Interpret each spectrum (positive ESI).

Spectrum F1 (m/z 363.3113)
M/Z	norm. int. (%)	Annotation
59.0630	5
89.0608	12
133.0862	39
151.0964	29	C6H15O4+
195.1215	100	C8H19O5+ (C12H24 lost)
281.1747	6
281.1890	38
322.1941	27
328.2467	12
346.0123	13
Call: Ion C20H43O5+, likely [M+H]+ of C20H42O5; structure open. Likely class: Organooxygen compounds. Elutes at 108 s.
Structure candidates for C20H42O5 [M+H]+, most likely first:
  3,6,9,12-Tetraoxatetracosan-1-ol, CCCCCCCCCCCCOCCOCCOCCOCCO 0.44
  2-[2-[2-[2-(2-methylundecoxy)ethoxy]ethoxy]ethoxy]ethanol, CCCCCCCCCC(C)COCCOCCOCCOCCO 0.04
  none of these 0.52

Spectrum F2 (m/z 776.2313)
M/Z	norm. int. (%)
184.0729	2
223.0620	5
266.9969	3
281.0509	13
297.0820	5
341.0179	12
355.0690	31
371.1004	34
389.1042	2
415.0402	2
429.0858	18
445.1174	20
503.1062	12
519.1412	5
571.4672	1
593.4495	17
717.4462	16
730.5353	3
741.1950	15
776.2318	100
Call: Not annotated. Elutes at 333 s.

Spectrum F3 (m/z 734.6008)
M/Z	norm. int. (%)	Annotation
184.0726	3	C5H15NO4P+
369.3497	22	C27H45+
593.5883	60	C39H77O3+ (C2H8NO4P lost)
616.1795	46
674.2318	10
734.5987	100	precursor
Call: Ion formula C41H85NO7P+; adduct and structure open. Likely class: Glycerophospholipids. Elutes at 494 s.

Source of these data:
Organism or sample type: Mus musculus
Study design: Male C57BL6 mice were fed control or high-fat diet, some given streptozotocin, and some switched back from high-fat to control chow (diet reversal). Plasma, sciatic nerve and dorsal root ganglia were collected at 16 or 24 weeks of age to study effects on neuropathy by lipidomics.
Material: plasma
Treatment: high-fat diet, diet reversed to control
Time: 24 weeks of age
Strain: C57BL/6
Project: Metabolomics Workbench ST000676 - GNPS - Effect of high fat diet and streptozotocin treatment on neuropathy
